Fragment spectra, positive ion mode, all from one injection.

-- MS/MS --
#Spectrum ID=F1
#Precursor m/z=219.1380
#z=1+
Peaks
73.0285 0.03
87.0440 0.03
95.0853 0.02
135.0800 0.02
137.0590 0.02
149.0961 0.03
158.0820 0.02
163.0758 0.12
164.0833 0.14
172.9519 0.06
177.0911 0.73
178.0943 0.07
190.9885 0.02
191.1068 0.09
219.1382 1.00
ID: The ion is C14H19O2+. (p = 0.99). RT = 3.2 min.
Peak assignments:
  87.0440 C4H7O2+
  163.0758 C10H11O2+ (C4H8 lost)
  164.0833 C10H12O2+•
  177.0911 C11H13O2+ (C3H6 lost)
  191.1068 C12H15O2+ (C2H4 lost)
  219.1382 precursor
Candidates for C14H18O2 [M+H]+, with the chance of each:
  2,2,7,7-tetramethyl-3,6-dihydrofuro[3,2-g][1]benzofuran, CC1(C)Cc2ccc3c(c2O1)OC(C)(C)C3 0.24
  2,2-dimethyl-7-(2-methylprop-2-enoxy)-3H-1-benzofuran, C=C(C)COc1cccc2c1OC(C)(C)C2 0.17
  other 0.59

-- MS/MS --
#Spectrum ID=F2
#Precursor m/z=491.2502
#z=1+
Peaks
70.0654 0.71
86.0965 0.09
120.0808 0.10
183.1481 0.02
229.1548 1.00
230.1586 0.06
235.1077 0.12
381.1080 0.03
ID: The ion is C24H35N4O7+. (p = 1.00). RT = 3.3 min.
Peak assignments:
  70.0654 C4H8N+
  86.0965 C5H12N+
  120.0808 C8H10N+
  229.1548 C11H21N2O3+
  235.1077 C12H15N2O3+

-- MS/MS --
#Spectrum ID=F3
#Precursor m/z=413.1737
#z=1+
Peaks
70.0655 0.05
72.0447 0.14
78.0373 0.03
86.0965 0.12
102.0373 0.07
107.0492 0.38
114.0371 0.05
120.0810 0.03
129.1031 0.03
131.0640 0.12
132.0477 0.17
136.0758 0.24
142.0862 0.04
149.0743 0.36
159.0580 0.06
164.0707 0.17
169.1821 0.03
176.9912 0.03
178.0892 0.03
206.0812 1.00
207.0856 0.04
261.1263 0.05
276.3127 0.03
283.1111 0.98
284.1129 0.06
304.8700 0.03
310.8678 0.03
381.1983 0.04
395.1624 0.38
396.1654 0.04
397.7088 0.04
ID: C19H29N2O6S+; most likely C19H28N2O6S as [M+H]+. No structure assigned. Likely class: Carboxylic acids and derivatives. (p = 0.97). RT = 3.3 min.
Peak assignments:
  70.0655 C4H8N+
  72.0447 C3H6NO+
  86.0965 C5H12N+
  102.0373 C4H8NS+
  107.0492 C7H7O+
  114.0371 C5H8NS+
  131.0640 C5H11N2S+
  132.0477 C5H10NOS+
  136.0758 C8H10NO+
  142.0862 C7H12NO2+
  149.0743 C5H13N2OS+
  159.0580 C6H11N2OS+
  164.0707 C9H10NO2+
  206.0812 C11H12NO3+
  261.1263 C11H21N2O3S+
  283.1111 C13H19N2O3S+
  395.1624 C19H27N2O5S+ (H2O lost)
Candidates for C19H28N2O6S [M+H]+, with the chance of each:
  CC(C)(CO)C(O)C(=O)NCCC(=O)NCCSC(=O)Cc1ccc(O)cc1 (in silico) 0.18
  other 0.82

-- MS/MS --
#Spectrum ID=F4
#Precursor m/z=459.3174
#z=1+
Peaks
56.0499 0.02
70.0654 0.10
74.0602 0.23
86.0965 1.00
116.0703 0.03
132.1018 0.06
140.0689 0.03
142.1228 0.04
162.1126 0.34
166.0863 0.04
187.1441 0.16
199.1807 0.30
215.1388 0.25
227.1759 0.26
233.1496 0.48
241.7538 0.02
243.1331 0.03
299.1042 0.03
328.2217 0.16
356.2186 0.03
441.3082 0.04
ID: C22H43N4O6+; most likely C22H42N4O6 as [M+H]+. No structure assigned. Likely class: Polypeptides. (p = 0.98). RT = 3.3 min.
Peak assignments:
  70.0654 C4H8N+
  74.0602 C3H8NO+
  86.0965 C5H12N+
  132.1018 C6H14NO2+
  162.1126 C7H16NO3+
  166.0863 C9H12NO2+
  187.1441 C9H19N2O2+
  199.1807 C11H23N2O+
  215.1388 C10H19N2O3+
  227.1759 C12H23N2O2+
  233.1496 C10H21N2O4+
  441.3082 C22H41N4O5+ (H2O lost)

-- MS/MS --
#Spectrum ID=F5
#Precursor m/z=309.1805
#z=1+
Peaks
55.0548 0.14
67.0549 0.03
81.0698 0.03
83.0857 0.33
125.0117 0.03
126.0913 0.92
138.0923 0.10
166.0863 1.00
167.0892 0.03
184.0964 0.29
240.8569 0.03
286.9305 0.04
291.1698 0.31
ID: Formula only (level 4): C16H24N2O4, [M+H]+. RT = 3.3 min.
Peak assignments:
  55.0548 C4H7+
  83.0857 C6H11+
  126.0913 C7H12NO+
  138.0923 C8H12NO+
  166.0863 C9H12NO2+
  184.0964 C9H14NO3+
  291.1698 C16H23N2O3+ (H2O lost)

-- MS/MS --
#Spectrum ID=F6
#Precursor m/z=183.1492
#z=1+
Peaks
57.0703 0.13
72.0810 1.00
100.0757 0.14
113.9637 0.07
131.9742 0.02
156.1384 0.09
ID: The ion is C10H19N2O+. (p = 1.00). RT = 3.3 min.
Peak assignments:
  57.0703 C4H9+
  72.0810 C4H10N+
  100.0757 C5H10NO+ (C5H9N lost)
  156.1384 C9H18NO+ (HCN lost)

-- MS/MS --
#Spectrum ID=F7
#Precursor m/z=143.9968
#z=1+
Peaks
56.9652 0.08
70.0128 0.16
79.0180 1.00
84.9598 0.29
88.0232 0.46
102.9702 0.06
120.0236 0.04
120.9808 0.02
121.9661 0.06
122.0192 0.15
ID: No annotation. RT = 3.3 min

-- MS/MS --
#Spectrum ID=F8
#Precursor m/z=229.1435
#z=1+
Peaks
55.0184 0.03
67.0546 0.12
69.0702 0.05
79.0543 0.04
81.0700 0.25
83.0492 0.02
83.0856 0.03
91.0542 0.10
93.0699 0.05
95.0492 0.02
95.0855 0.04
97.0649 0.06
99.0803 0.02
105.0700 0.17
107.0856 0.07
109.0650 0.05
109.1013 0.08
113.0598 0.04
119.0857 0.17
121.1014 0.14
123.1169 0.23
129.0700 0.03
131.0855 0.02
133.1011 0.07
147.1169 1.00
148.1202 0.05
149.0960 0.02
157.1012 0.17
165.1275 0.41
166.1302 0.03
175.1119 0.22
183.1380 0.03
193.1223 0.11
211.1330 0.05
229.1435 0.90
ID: [M+H]+ of FA 12:2;O2, C12H20O4; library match, given at the level the spectrum supports. The places of the oxygens and of any double bond are not determined. Class: fatty acid. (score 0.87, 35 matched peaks). RT = 3.4 min.
Peak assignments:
  55.0184 C3H3O+
  67.0546 C5H7+
  69.0702 C5H9+
  79.0543 C6H7+
  81.0700 C6H9+
  83.0492 C5H7O+
  83.0856 C6H11+
  91.0542 C7H7+
  93.0699 C7H9+
  95.0492 C6H7O+
  95.0855 C7H11+
  97.0649 C6H9O+
  99.0803 C6H11O+
  105.0700 C8H9+
  107.0856 C8H11+
  109.0650 C7H9O+
  109.1013 C8H13+
  113.0598 C6H9O2+
  119.0857 C9H11+
  121.1014 C9H13+
  123.1169 C9H15+
  129.0700 C10H9+
  133.1011 C10H13+ (C2H8O4 lost)
  147.1169 C11H15+ (CH6O4 lost)
  157.1012 C12H13+ (H8O4 lost)
  165.1275 C11H17O+ (CH2O2 + H2O lost)
  175.1119 C12H15O+ (3 H2O lost)
  183.1380 C11H19O2+ (CH2O2 lost)
  193.1223 C12H17O2+ (2 H2O lost)
  229.1435 precursor

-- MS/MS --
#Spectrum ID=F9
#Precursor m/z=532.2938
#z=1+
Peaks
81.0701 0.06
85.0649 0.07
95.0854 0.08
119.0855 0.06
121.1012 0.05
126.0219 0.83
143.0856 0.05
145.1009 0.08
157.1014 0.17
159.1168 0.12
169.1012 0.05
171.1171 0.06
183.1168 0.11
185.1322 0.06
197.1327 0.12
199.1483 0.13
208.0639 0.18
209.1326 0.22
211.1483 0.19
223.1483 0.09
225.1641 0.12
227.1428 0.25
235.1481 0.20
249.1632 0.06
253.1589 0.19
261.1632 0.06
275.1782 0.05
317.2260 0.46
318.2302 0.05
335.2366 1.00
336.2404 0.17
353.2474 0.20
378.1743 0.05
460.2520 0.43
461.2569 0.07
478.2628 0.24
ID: C26H46NO8S+; most likely C26H45NO8S as [M+H]+. No structure assigned. Likely class: Steroids and steroid derivatives. (p = 0.97). RT = 3.4 min.
Peak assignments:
  81.0701 C6H9+
  85.0649 C5H9O+
  95.0854 C7H11+
  119.0855 C9H11+
  121.1012 C9H13+
  126.0219 C2H8NO3S+
  143.0856 C11H11+
  145.1009 C11H13+
  157.1014 C12H13+
  159.1168 C12H15+
  169.1012 C13H13+
  171.1171 C13H15+
  183.1168 C14H15+
  185.1322 C14H17+
  197.1327 C15H17+
  199.1483 C15H19+
  208.0639 C7H14NO4S+
  209.1326 C16H17+
  211.1483 C16H19+
  223.1483 C17H19+
  225.1641 C17H21+
  227.1428 C16H19O+
  235.1481 C18H19+
  249.1632 C19H21+
  253.1589 C18H21O+
  261.1632 C20H21+
  317.2260 C24H29+
  335.2366 C24H31O+
  353.2474 C24H33O2+
  460.2520 C26H38NO4S+ (H8O4 lost)
  478.2628 C26H40NO5S+ (3 H2O lost)
Candidates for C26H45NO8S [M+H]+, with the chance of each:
  CC(CCC(=O)NCCS(=O)(=O)O)C1CCC2(O)C3C(O)CC4CC(O)CC(O)C4(C)C3CCC12C 0.04
  CC(CCC(=O)NCCS(=O)(=O)O)C1CCC2C3C(O)C(O)C4CC(O)CCC4(C)C3CC(O)C12C (in silico) 0.03
  CC(CCC(=O)NCCS(=O)(=O)O)C1CCC2C3C(O)CC4CC(O)CC(O)C4(C)C3CC(O)C12C (in silico) 0.03
  other 0.90

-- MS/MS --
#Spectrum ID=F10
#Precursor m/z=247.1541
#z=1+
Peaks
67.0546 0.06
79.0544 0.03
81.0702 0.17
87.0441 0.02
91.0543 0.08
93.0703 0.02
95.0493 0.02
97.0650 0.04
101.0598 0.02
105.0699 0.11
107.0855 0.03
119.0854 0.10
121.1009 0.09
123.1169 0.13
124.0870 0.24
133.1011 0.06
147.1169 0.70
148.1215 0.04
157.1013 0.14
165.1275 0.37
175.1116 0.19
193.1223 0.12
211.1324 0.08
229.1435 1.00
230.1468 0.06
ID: C12H23O5+; most likely C12H22O5 as [M+H]+. No structure assigned. (p = 0.99). RT = 3.4 min.
Peak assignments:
  67.0546 C5H7+
  81.0702 C6H9+
  91.0543 C7H7+
  97.0650 C6H9O+
  105.0699 C8H9+
  119.0854 C9H11+
  121.1009 C9H13+
  123.1169 C9H15+
  133.1011 C10H13+
  147.1169 C11H15+
  157.1013 C12H13+ (H10O5 lost)
  165.1275 C11H17O+ (CH6O4 lost)
  175.1116 C12H15O+ (H8O4 lost)
  193.1223 C12H17O2+ (3 H2O lost)
  211.1324 C12H19O3+ (2 H2O lost)
  229.1435 C12H21O4+ (H2O lost)
Candidates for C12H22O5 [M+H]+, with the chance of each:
  3-hydroxydodecanedioic acid, O=C(O)CCCCCCCCC(O)CC(=O)O 0.43
  6-hydroxydodecanedioic acid, O=C(O)CCCCCC(O)CCCCC(=O)O 0.08
  5-hydroxydodecanedioic acid, O=C(O)CCCCCCC(O)CCCC(=O)O 0.05
  other 0.44

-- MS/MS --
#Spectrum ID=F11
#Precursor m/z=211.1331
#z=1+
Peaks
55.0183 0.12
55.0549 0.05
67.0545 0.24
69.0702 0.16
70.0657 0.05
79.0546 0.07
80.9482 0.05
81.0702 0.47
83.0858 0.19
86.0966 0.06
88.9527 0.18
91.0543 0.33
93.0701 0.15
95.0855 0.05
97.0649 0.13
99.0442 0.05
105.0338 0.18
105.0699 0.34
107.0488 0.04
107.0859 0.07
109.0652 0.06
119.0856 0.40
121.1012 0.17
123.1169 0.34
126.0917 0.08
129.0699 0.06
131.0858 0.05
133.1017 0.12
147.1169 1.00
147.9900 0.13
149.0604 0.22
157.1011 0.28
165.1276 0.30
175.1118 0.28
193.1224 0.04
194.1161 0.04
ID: Level 3: related to FA 12:2;O2, with -H2O (-18.0106 Da). That gives C12H19O3+. The scaffold is a hypothesis. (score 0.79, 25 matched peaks). RT = 3.4 min.
Peak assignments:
  55.0183 C3H3O+
  55.0549 C4H7+
  67.0545 C5H7+
  69.0702 C5H9+
  79.0546 C6H7+
  81.0702 C6H9+
  83.0858 C6H11+
  91.0543 C7H7+
  93.0701 C7H9+
  95.0855 C7H11+
  97.0649 C6H9O+
  105.0699 C8H9+
  107.0859 C8H11+
  109.0652 C7H9O+
  119.0856 C9H11+ (C3H8O3 lost)
  121.1012 C9H13+ (C3H6O3 lost)
  123.1169 C9H15+ (C3H4O3 lost)
  129.0699 C10H9+ (C2H10O3 lost)
  133.1017 C10H13+ (C2H6O3 lost)
  147.1169 C11H15+ (CH2O2 + H2O lost)
  157.1011 C12H13+ (3 H2O lost)
  165.1276 C11H17O+ (CH2O2 lost)
  175.1118 C12H15O+ (2 H2O lost)
  193.1224 C12H17O2+ (H2O lost)

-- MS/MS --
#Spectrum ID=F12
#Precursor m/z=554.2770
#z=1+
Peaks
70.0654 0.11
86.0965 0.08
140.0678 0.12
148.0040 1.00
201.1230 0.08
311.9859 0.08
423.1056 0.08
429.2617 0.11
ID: C26H45NNaO8S+; most likely C26H45NO8S as [M+Na]+. No structure assigned. Likely class: Steroids and steroid derivatives. (p = 0.97). RT = 3.4 min.
Peak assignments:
  70.0654 C4H8N+
  86.0965 C5H12N+
  140.0678 C5H11NNaO2+
  148.0040 C2H7NNaO3S+
  429.2617 C24H38NaO5+

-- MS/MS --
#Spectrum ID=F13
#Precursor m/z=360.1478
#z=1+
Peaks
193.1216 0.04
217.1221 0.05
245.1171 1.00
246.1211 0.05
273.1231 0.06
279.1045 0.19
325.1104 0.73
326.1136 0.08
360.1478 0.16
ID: C16H26NO6S+; most likely C16H22O6S as [M+NH4]+. No structure assigned. (p = 0.90). RT = 3.4 min.
Peak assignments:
  217.1221 C14H17O2+
  245.1171 C15H17O3+
  279.1045 C15H19O3S+ (CH7NO3 lost)
  325.1104 C16H21O5S+ (H2O + NH3 lost)
  360.1478 precursor
Candidates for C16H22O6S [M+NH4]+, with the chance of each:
  C=C1CC(O)C2C(CS(=O)OC)C(=O)OC2C2C(C)C(=O)CC12 0.15
  CC1CC2OC(=O)C(CS(C)(=O)=O)C2C(O)C2(C)C(=O)C=CC12 0.07
  C=C1CC(O)C2C(CS(C)(=O)=O)C(=O)OC2C2C(C)C(=O)CC12 0.07
  other 0.71

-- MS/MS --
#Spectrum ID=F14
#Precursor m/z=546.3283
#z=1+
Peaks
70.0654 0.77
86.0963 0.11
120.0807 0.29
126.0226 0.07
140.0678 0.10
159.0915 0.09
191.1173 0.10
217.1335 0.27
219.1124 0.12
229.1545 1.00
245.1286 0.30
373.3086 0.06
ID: C28H44N5O6+; most likely C28H43N5O6 as [M+H]+. No structure assigned. Likely class: Polypeptides. (p = 0.95). RT = 3.4 min.
Peak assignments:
  70.0654 C4H8N+
  86.0963 C5H12N+
  120.0807 C8H10N+
  159.0915 C10H11N2+
  191.1173 C11H15N2O+
  217.1335 C13H17N2O+
  219.1124 C12H15N2O2+
  229.1545 C11H21N2O3+
  245.1286 C14H17N2O2+

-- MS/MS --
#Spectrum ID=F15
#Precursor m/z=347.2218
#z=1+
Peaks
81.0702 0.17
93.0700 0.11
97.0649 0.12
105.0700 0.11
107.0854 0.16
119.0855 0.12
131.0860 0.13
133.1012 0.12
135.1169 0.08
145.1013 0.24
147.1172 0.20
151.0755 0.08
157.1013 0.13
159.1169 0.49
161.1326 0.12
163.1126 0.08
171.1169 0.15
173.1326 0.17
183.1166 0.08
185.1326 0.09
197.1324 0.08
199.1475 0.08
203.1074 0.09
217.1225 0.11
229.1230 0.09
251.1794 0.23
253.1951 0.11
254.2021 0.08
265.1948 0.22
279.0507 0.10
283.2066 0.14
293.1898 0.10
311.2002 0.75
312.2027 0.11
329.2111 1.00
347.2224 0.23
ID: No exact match. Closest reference: Digitoxigenin, CC12CCC(O)CC1CCC1C2CCC2(C)C(C3=CC(=O)OC3)CCC12O ([M+H]+ 375.2530), shifted by -28.0313 (-C2H4). Likely C21H30O4, observed as [M+H]+. The scaffold is a hypothesis. RT = 3.4 min.
Peak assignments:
  81.0702 C6H9+
  93.0700 C7H9+
  105.0700 C8H9+
  107.0854 C8H11+
  119.0855 C9H11+
  131.0860 C10H11+
  133.1012 C10H13+
  135.1169 C10H15+
  145.1013 C11H13+
  147.1172 C11H15+
  157.1013 C12H13+
  159.1169 C12H15+
  161.1326 C12H17+
  171.1169 C13H15+
  173.1326 C13H17+
  183.1166 C14H15+
  185.1326 C14H17+
  197.1324 C15H17+
  199.1475 C15H19+
  203.1074 C13H15O2+
  217.1225 C14H17O2+
  229.1230 C15H17O2+
  251.1794 C19H23+ (C2H8O4 lost)
  265.1948 C20H25+ (CH6O4 lost)
  293.1898 C21H25O+ (3 H2O lost)
  311.2002 C21H27O2+ (2 H2O lost)
  329.2111 C21H29O3+ (H2O lost)
  347.2224 precursor

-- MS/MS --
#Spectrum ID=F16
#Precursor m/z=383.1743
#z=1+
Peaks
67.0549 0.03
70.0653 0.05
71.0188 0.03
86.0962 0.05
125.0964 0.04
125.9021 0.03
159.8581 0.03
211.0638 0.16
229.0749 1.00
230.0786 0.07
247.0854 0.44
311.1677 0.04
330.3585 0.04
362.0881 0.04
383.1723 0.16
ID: No annotation. RT = 3.5 min

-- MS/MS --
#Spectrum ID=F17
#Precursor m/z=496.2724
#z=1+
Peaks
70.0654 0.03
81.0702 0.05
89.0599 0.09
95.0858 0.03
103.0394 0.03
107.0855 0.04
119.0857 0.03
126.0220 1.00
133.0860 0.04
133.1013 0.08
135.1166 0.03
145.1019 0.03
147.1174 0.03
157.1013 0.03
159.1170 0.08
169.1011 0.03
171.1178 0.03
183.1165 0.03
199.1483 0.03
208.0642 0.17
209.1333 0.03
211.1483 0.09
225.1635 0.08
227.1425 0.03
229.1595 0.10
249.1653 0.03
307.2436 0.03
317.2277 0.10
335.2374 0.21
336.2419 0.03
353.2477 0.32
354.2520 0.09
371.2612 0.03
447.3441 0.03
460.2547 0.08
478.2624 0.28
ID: The ion is C26H42NO6S+. Likely class: Steroids and steroid derivatives. (p = 1.00). RT = 3.6 min.
Peak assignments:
  81.0702 C6H9+
  107.0855 C8H11+
  126.0220 C2H8NO3S+
  133.1013 C10H13+
  159.1170 C12H15+
  208.0642 C7H14NO4S+
  211.1483 C16H19+
  225.1635 C17H21+
  229.1595 C16H21O+
  317.2277 C24H29+
  335.2374 C24H31O+
  353.2477 C24H33O2+
  478.2624 C26H40NO5S+ (H2O lost)

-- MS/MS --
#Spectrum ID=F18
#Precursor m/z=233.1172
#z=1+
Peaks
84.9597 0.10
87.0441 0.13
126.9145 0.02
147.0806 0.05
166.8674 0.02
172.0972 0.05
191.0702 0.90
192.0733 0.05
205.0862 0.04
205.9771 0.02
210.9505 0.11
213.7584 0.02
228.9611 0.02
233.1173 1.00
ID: The ion is C14H17O3+. (p = 0.94). RT = 3.6 min.
Peak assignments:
  87.0441 C4H7O2+
  147.0806 C10H11O+ (C4H6O2 lost)
  191.0702 C11H11O3+ (C3H6 lost)
  205.0862 C12H13O3+ (C2H4 lost)
  233.1173 precursor

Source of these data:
Sample origin: Mus musculus
Mass spectrometer: Q Exactive
Preparation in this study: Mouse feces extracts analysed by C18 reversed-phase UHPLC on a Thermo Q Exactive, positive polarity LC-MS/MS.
Medium: high-fat diet
Material: feces
Study: SEED - Fpr1
